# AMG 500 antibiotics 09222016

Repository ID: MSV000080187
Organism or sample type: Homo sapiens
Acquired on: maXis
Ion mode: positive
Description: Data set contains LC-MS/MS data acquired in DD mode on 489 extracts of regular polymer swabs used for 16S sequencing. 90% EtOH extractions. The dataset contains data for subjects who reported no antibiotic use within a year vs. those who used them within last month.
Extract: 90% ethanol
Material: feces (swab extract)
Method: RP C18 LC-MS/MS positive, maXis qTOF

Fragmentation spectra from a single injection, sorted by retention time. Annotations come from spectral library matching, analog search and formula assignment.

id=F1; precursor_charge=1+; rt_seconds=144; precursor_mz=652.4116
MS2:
87.0440   106 = C4H7O2+
89.0596   684 = C4H9O2+
131.0693   62 = C6H11O3+
133.0855   919 = C6H13O3+
134.0886   67
175.0963   78 = C8H15O4+
177.1115   635 = C8H17O4+
221.1376   195 = C10H21O5+
265.1644   94
309.1907   100
353.2165   64 = C16H33O8+
635.3854   999 = C28H59O15+ (NH3 lost)
636.3877   309
652.4116   931 = precursor
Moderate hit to HO-PEG14-OH, OCCOCCOCCOCCOCCOCCOCCOCCOCCOCCOCCOCCOCCOCCO; C28H58O15 as [M+NH4]+. The formula is firmer than the structure.

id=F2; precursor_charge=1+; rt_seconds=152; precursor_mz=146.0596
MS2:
91.0537   106 = C7H7+ (C2HNO lost)
117.0564   88 = C8H7N+•
118.0646   681 = C8H8N+ (CO lost)
146.0599   999 = precursor
Ion formula C9H8NO+; adduct and structure open.

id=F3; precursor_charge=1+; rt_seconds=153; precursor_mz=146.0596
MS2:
91.0551   46
117.0573   117 = C8H7N+•
118.0648   828 = C8H8N+ (CO lost)
121.9652   69
146.0593   999 = precursor
Ion formula C9H8NO+; adduct and structure open.

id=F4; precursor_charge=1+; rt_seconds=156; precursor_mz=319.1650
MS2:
134.0591   330 = C8H8NO+
136.0699   116
148.0770   638
149.0795   116
166.0862   999 = C9H12NO2+
176.0702   207 = C10H10NO2+
194.0806   699 = C10H12NO3+
195.0833   122
231.1462   139
259.1427   143 = C15H19N2O2+ (C2H4O2 lost)
273.1595   411 = C16H21N2O2+ (CH2O2 lost)
291.1661   151
301.1547   298 = C17H21N2O3+ (H2O lost)
319.1658   191 = precursor
Ion C17H23N2O4+, likely [M+H]+ of C17H22N2O4; structure open.

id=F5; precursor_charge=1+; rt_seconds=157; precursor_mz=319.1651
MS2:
106.0646   107 = C7H8N+
109.0645   59 = C7H9O+
134.0631   62
148.0751   699 = C9H10NO+
166.0858   999 = C9H12NO2+
167.0840   77
176.0687   140
194.0791   730
255.2319   63
273.1589   87 = C16H21N2O2+ (CH2O2 lost)
274.1562   164
291.1683   90 = C16H23N2O3+ (CO lost)
301.1514   313
317.1205   95
Ion C17H23N2O4+, likely [M+H]+ of C17H22N2O4; structure open.

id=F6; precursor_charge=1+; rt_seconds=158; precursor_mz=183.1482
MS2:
85.0641   119 = C5H9O+ (C5H10N2 lost)
97.0988   66
97.9678   61
100.0773   75
141.9541   88
151.0500   61
154.1214   68 = C9H16NO+ (CH3N lost)
156.1371   999 = C9H18NO+ (HCN lost)
157.1431   63
159.9681   316
160.9771   61
176.9988   66
177.9778   70
183.1511   174
Ion C10H19N2O+, likely [M+H]+ of C10H18N2O; structure open.
Ranked candidates for C10H18N2O [M+H]+: 2-methyl-2-(oxolan-2-ylmethylamino)butanenitrile, CCC(C)(C#N)NCC1CCCO1 (0.04) | 2-(oxolan-2-ylmethylamino)pentanenitrile, CCCC(C#N)NCC1CCCO1 (0.03) | CN(CC1CCCO1)C(C)(C)C#N (0.03) | none of these (0.90)

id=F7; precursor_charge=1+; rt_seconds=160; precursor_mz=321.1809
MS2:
83.0853   268 = C6H11+
108.0804   380 = C7H10N+
126.0907   476 = C7H12NO+
136.0754   491 = C8H10NO+
148.0760   394 = C9H10NO+
150.0901   597 = C9H12NO+
166.0854   233 = C9H12NO2+
168.1014   999 = C9H14NO2+
178.0848   479 = C10H12NO2+
196.0959   257 = C10H14NO3+
275.1721   300
293.1855   257 = C16H25N2O3+ (CO lost)
303.1704   422 = C17H23N2O3+ (H2O lost)
321.1824   235 = precursor
Ion C17H25N2O4+, likely [M+H]+ of C17H24N2O4; structure open.

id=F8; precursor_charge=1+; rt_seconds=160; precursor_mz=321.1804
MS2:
83.0854   182 = C6H11+
108.0804   370 = C7H10N+
126.0909   279 = C7H12NO+
136.0750   288 = C8H10NO+
150.0911   467 = C9H12NO+
166.0866   113 = C9H12NO2+
168.1015   999 = C9H14NO2+
178.0862   603 = C10H12NO2+
196.0960   622 = C10H14NO3+
275.1750   248 = C16H23N2O2+ (CH2O2 lost)
293.1845   243 = C16H25N2O3+ (CO lost)
303.1686   505 = C17H23N2O3+ (H2O lost)
304.1754   147
321.1803   331 = precursor
Ion C17H25N2O4+, likely [M+H]+ of C17H24N2O4; structure open.

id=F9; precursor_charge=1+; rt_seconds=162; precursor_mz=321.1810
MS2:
83.0860   78 = C6H11+
108.0808   343 = C7H10N+
126.0896   131
136.0755   287 = C8H10NO+
150.0907   371 = C9H12NO+
168.1018   999 = C9H14NO2+
178.0855   442 = C10H12NO2+
179.0890   70
196.0967   387 = C10H14NO3+
275.1748   267 = C16H23N2O2+ (CH2O2 lost)
293.1837   252 = C16H25N2O3+ (CO lost)
303.1699   719 = C17H23N2O3+ (H2O lost)
304.1721   101
321.1810   276 = precursor
Ion C17H25N2O4+, likely [M+H]+ of C17H24N2O4; structure open.

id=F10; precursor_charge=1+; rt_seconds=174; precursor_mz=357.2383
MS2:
84.0806   657 = C5H10N+
85.0832   64
129.1026   143 = C6H13N2O+
130.0860   344 = C6H12NO2+
133.1009   51 = C10H13+
147.1129   291 = C6H15N2O2+
293.2213   137 = C17H29N2O2+ (CH2O2 + H2O lost)
294.2042   140 = C17H28NO3+ (CH5NO2 lost)
321.2159   145 = C18H29N2O3+ (2 H2O lost)
322.2199   43
339.2279   187 = C18H31N2O4+ (H2O lost)
355.1695   41
355.2502   51
357.2386   999 = precursor
Ion C18H33N2O5+, likely [M+H]+ of C18H32N2O5; structure open. Class: Carboxylic acids and derivatives.

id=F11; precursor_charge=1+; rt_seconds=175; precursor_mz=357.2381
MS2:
84.0807   728 = C5H10N+
85.0854   46
129.1022   154 = C6H13N2O+
130.0862   320 = C6H12NO2+
131.0892   47
147.1119   223 = C6H15N2O2+
193.1210   39 = C12H17O2+
293.2211   124 = C17H29N2O2+ (CH2O2 + H2O lost)
294.2061   171 = C17H28NO3+ (CH5NO2 lost)
321.2162   225 = C18H29N2O3+ (2 H2O lost)
322.2259   38
339.2262   196 = C18H31N2O4+ (H2O lost)
340.2336   48
357.2378   999 = precursor
Ion C18H33N2O5+, likely [M+H]+ of C18H32N2O5; structure open. Class: Carboxylic acids and derivatives.

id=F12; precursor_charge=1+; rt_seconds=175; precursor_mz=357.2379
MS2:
84.0807   792 = C5H10N+
129.1014   361 = C6H13N2O+
130.0859   349 = C6H12NO2+
147.1129   309 = C6H15N2O2+
148.1157   48
235.1315   58
275.2111   56
293.2210   223
294.2048   132 = C17H28NO3+ (CH5NO2 lost)
321.2172   285 = C18H29N2O3+ (2 H2O lost)
339.2274   341 = C18H31N2O4+ (H2O lost)
340.2292   65
355.2470   79
357.2374   999 = precursor
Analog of FA 10:1 amide of lysine; mass difference +58.0055, +C2H2O2. Formula C18H32N2O5, [M+H]+. The formula is firmer than the structure.

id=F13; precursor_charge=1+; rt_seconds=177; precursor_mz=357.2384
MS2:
84.0806   688 = C5H10N+
85.0856   67
129.1011   263 = C6H13N2O+
130.0857   480 = C6H12NO2+
147.1129   249 = C6H15N2O2+
235.1331   81
293.2263   149
294.2086   132
321.2162   268 = C18H29N2O3+ (2 H2O lost)
322.2192   62
339.2267   354 = C18H31N2O4+ (H2O lost)
340.2357   98 = C18H32N2O4+•
355.2521   109
357.2382   999 = precursor
Ion C18H33N2O5+, likely [M+H]+ of C18H32N2O5; structure open. Class: Carboxylic acids and derivatives.

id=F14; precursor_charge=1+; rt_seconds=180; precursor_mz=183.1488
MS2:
74.9531   48
81.0699   46 = C6H9+
85.0669   81
97.9670   45
133.0738   45
156.0991   60
156.1377   999 = C9H18NO+ (HCN lost)
157.1353   49
159.9664   214
183.1461   303
Ion C10H19N2O+, likely [M+H]+ of C10H18N2O; structure open.
Ranked candidates for C10H18N2O [M+H]+: 2-methyl-2-(oxolan-2-ylmethylamino)butanenitrile, CCC(C)(C#N)NCC1CCCO1 (0.04) | 2-(oxolan-2-ylmethylamino)pentanenitrile, CCCC(C#N)NCC1CCCO1 (0.03) | CN(CC1CCCO1)C(C)(C)C#N (0.03) | none of these (0.90)

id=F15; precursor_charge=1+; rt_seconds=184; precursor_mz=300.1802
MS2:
81.0692   115 = C6H9+
90.0542   244 = C3H8NO2+
107.0853   66 = C8H11+
147.1148   127
154.0853   170 = C8H12NO2+
165.1280   79
193.1205   144
210.1498   255
222.1479   144 = C13H20NO2+ (C2H6O3 lost)
236.1628   83 = C14H22NO2+ (CH2O2 + H2O lost)
264.1576   999 = C15H22NO3+ (2 H2O lost)
265.1660   130 = C15H23NO3+•
282.1678   638 = C15H24NO4+ (H2O lost)
283.1729   133
Ion formula C15H26NO5+; adduct and structure open.

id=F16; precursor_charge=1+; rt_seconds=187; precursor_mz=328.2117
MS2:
81.0707   56
100.0754   999 = C5H10NO+
101.0581   85
109.0652   48 = C7H9O+
118.0857   175 = C5H12NO2+
133.1013   92 = C10H13+
147.1155   84 = C11H15+
175.1095   40
193.1228   46
264.1930   64
292.1928   72
310.2016   221 = C17H28NO4+ (H2O lost)
311.1834   46 = C17H27O5+ (NH3 lost)
328.2087   296 = precursor
Ion formula C17H30NO5+; adduct and structure open.

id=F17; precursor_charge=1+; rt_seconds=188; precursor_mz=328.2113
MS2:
93.0697   43 = C7H9+
100.0753   999 = C5H10NO+
101.0593   113 = C5H9O2+
101.0783   51
118.0852   126 = C5H12NO2+
149.1316   42 = C11H17+
165.1238   58
175.1113   63 = C12H15O+
264.1951   40 = C16H26NO2+ (CH2O2 + H2O lost)
310.2027   230
311.2027   93
328.2114   217 = precursor
Ion formula C17H30NO5+; adduct and structure open.

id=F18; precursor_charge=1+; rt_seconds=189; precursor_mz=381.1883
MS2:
93.0701   109 = C7H9+
105.0699   72 = C8H9+
121.1017   143 = C9H13+
122.1045   55
161.1288   92
177.1262   90 = C12H17O+
179.1412   94
237.1459   57 = C12H22NaO3+
319.1505   102 = C16H24NaO5+ (C2H6O2 lost)
320.1576   52 = C16H25NaO5+•
321.1662   210 = C16H26NaO5+ (C2H4O2 lost)
323.1462   117 = C15H24NaO6+ (C3H6O lost)
379.1681   164
381.1892   999 = precursor
Ion C18H30NaO7+, likely [M+Na]+ of C18H30O7; structure open.
Ranked candidates for C18H30O7 [M+Na]+: 2-[6-(2,4-diacetyloxybutyl)-3-methyloxan-2-yl]ethyl acetate, CC(=O)OCCC(CC1CCC(C)C(CCOC(C)=O)O1)OC(C)=O (0.15) | none of these (0.85)

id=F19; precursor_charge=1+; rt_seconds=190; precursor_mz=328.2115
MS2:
82.0643   110 = C5H8N+
95.0500   105
100.0754   999 = C5H10NO+
118.0870   148
133.1057   86
147.1168   170 = C11H15+
150.0926   95
165.1286   150
193.1241   170
264.1946   185 = C16H26NO2+ (CH2O2 + H2O lost)
292.1915   176
310.1998   947 = C17H28NO4+ (H2O lost)
311.2037   206
328.2118   231 = precursor
Ion formula C17H30NO5+; adduct and structure open.

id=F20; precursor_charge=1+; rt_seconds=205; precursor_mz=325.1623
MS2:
81.0702   60 = C6H9+
89.0575   19
123.1167   247 = C9H15+
124.1202   25
181.1645   15
183.1322   17
243.1577   15 = C13H23O4+ (C2H3NaO2 lost)
263.1616   61 = C14H24NaO3+ (CH2O3 lost)
264.1598   17
265.1422   245 = C15H21O4+ (H5NaO2 lost)
266.1457   32
323.1368   14
323.1824   216
325.1615   999 = precursor
Ion C15H26NaO6+, likely [M+Na]+ of C15H26O6; structure open.
Ranked candidates for C15H26O6 [M+Na]+: 2,2-bis(acetyloxymethyl)heptyl acetate, CCCCCC(COC(C)=O)(COC(C)=O)COC(C)=O (0.08) | (3,6-diacetyloxy-2,4-dimethylheptyl) acetate, CC(=O)OCC(C)C(OC(C)=O)C(C)CC(C)OC(C)=O (0.08) | none of these (0.84)

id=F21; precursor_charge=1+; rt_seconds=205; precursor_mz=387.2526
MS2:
109.0626   94
119.0836   91
121.0627   123
133.1000   144 = C10H13+
147.1194   117
161.0936   107
171.1189   95
177.1304   128
183.1128   113
323.2351   272 = C23H31O+ (CH2O2 + H2O lost)
333.2188   124 = C24H29O+ (3 H2O lost)
351.2332   202
352.2224   95
369.2429   999 = C24H33O3+ (H2O lost)
Ion formula C24H35O4+; adduct and structure open.
Ranked candidates for C24H34O4 [M+H]+: 3,12-Dioxo-5beta-chol-14-en-24-oic Acid, CC(CCC(=O)O)C1CC=C2C3CCC4CC(=O)CCC4(C)C3CC(=O)C21C (0.09) | 3,12-Dioxochol-4-en-24-oic Acid, CC(CCC(=O)O)C1CCC2C3CCC4=CC(=O)CCC4(C)C3CC(=O)C12C (0.08) | 7,12-Dioxochol-5-en-24-oic Acid, CC(CCC(=O)O)C1CCC2C3C(=O)C=C4CCCCC4(C)C3CC(=O)C12C (0.06) | 1,7-Dioxo-5beta-chol-2-en-24-oic acid, CC(CCC(=O)O)C1CCC2C3C(=O)CC4CC=CC(=O)C4(C)C3CCC12C (0.05) | 3,12-Dioxo-5beta-chol-8(14)-en-24-oic Acid, CC(CCC(=O)O)C1CCC2=C3CCC4CC(=O)CCC4(C)C3CC(=O)C21C (0.05) | none of these (0.67)

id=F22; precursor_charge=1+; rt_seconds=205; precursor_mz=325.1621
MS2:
81.0699   86 = C6H9+
83.0100   18 = C2H4NaO2+
95.0496   16 = C6H7O+
95.0849   16 = C7H11+
123.1169   250 = C9H15+
163.1493   17
183.1365   31 = C11H19O2+
205.1176   22
243.1564   36 = C11H24NaO4+ (C4H2O2 lost)
263.1602   58 = C14H24NaO3+ (CH2O3 lost)
265.1393   169 = C13H22NaO4+ (C2H4O2 lost)
266.1419   23
323.1823   191
325.1615   999 = precursor
Ion C15H26NaO6+, likely [M+Na]+ of C15H26O6; structure open.
Ranked candidates for C15H26O6 [M+Na]+: 2,2-bis(acetyloxymethyl)heptyl acetate, CCCCCC(COC(C)=O)(COC(C)=O)COC(C)=O (0.08) | (3,6-diacetyloxy-2,4-dimethylheptyl) acetate, CC(=O)OCC(C)C(OC(C)=O)C(C)CC(C)OC(C)=O (0.08) | none of these (0.84)

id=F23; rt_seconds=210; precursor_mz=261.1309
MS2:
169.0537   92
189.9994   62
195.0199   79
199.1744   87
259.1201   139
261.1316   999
No annotation.

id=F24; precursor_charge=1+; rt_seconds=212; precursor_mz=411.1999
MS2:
81.0691   42 = C6H9+
93.0699   128 = C7H9+
107.0856   82 = C8H11+
121.0989   83
149.1344   265
150.1407   39
189.1619   45
231.1750   30
291.1549   43 = C15H24NaO4+
351.1774   298 = C17H28NaO6+ (C2H4O2 lost)
352.1855   43
405.1618   55
409.2180   227
411.1990   999 = precursor
Ion C19H32NaO8+, likely [M+Na]+ of C19H32O8; structure open. Class: Carboxylic acids and derivatives.

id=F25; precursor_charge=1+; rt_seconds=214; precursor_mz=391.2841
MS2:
93.0704   142 = C7H9+
119.0849   114 = C9H11+
145.1009   168 = C11H13+
147.1161   150 = C11H15+
149.1323   636 = C11H17+
150.1363   114
159.1165   114 = C12H15+
309.2584   580
327.2675   125 = C23H35O+ (CH2O2 + H2O lost)
337.2534   221
355.2622   999 = C24H35O2+ (2 H2O lost)
356.2674   208
373.2739   481 = C24H37O3+ (H2O lost)
374.2721   164
Ion C24H39O4+, likely [M+H]+ of C24H38O4; structure open. Class: Steroids and steroid derivatives.
Ranked candidates for C24H38O4 [M+H]+: 12-Ketolithocholic acid, CC(CCC(=O)O)C1CCC2C3CCC4CC(O)CCC4(C)C3CC(=O)C12C (0.21) | 3beta-Hydroxy-11-oxo-5beta-cholan-24-oic Acid, CC(CCC(=O)O)C1CCC2C3CCC4CC(O)CCC4(C)C3C(=O)CC12C (0.06) | 3a,7k-chenodeoxy-cholic-acid, CC(CCC(=O)O)C1CCC2C3C(=O)CC4CC(O)CCC4(C)C3CCC12C (0.06) | 7beta-Hydroxy-12-oxo-5beta-cholan-24-oic Acid, CC(CCC(=O)O)C1CCC2C3C(O)CC4CCCCC4(C)C3CC(=O)C12C (0.03) | none of these (0.64)

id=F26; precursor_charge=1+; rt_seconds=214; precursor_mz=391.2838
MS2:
133.1009   79 = C10H13+
145.1007   212 = C11H13+
149.1324   302 = C11H17+
199.1469   101 = C15H19+
201.1623   75 = C15H21+
309.2568   654 = C23H33+ (CH6O4 lost)
310.2606   144
327.2668   66 = C23H35O+ (CH2O2 + H2O lost)
337.2519   244 = C24H33O+ (3 H2O lost)
355.2624   999 = C24H35O2+ (2 H2O lost)
356.2660   184
373.2729   693 = C24H37O3+ (H2O lost)
374.2758   157
391.2836   83 = precursor
C24H38O4, seen as [M+H]+. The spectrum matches 12-Ketolithocholic acid, CC(CCC(=O)O)C1CCC2C3CCC4CC(O)CCC4(C)C3CC(=O)C12C (MSI level 2). Class: Lipids and lipid-like molecules / Steroids and steroid derivatives.

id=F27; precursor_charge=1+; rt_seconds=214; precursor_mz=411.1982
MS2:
79.0536   62 = C6H7+
95.0882   45
105.0688   29 = C8H9+
107.0845   41 = C8H11+
145.1006   41 = C11H13+
149.1320   270 = C11H17+
175.1476   44 = C13H19+
215.1782   36 = C16H23+
289.1700   41
349.1983   80 = C18H30NaO5+ (CH2O3 lost)
351.1767   262 = C17H28NaO6+ (C2H4O2 lost)
352.1833   37
409.2186   188
411.1984   999 = precursor
Ion C19H32NaO8+, likely [M+Na]+ of C19H32O8; structure open. Class: Carboxylic acids and derivatives.

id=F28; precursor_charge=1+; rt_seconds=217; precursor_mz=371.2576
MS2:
105.0699   144 = C8H9+
119.0851   115 = C9H11+
133.0999   149 = C10H13+
145.1001   354 = C11H13+
147.1151   454
159.1169   160 = C12H15+
161.1298   138
199.1478   136 = C15H19+
211.1462   120
213.1629   165 = C16H21+
325.2512   999 = C23H33O+ (CH2O2 lost)
326.2558   359
353.2468   278 = C24H33O2+ (H2O lost)
371.2588   860 = precursor
Ion formula C24H35O3+; adduct and structure open. Class: Steroids and steroid derivatives.
Ranked candidates for C24H36O4 [M+H-H2O]+: 3,12-Diketocholanic acid, CC(CCC(=O)O)C1CCC2C3CCC4CC(=O)CCC4(C)C3CC(=O)C12C (0.42) | none of these (0.58)

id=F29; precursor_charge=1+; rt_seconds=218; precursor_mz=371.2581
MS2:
119.0853   170 = C9H11+
133.1001   127 = C10H13+
145.1001   332 = C11H13+
147.1164   470 = C11H15+
169.1013   97 = C13H13+
197.1302   125
199.1480   221 = C15H19+
307.2408   157 = C23H31+ (CH2O2 + H2O lost)
325.2529   999 = C23H33O+ (CH2O2 lost)
326.2565   305
335.2411   149
353.2458   323 = C24H33O2+ (H2O lost)
354.2527   119 = C24H34O2+•
371.2563   624 = precursor
Ion formula C24H35O3+; adduct and structure open. Class: Steroids and steroid derivatives.

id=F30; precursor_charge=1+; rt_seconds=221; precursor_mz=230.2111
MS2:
85.1004   17 = C6H13+
90.0542   19 = C3H8NO2+
148.9607   15
184.2036   36
202.1805   14 = C11H24NO2+ (C2H4 lost)
202.2159   308 = C12H28NO+ (CO lost)
203.2153   20
212.2001   96 = C13H26NO+ (H2O lost)
213.2040   13
230.2099   999 = precursor
Ion C13H28NO2+, likely [M+H]+ of C13H27NO2; structure open.
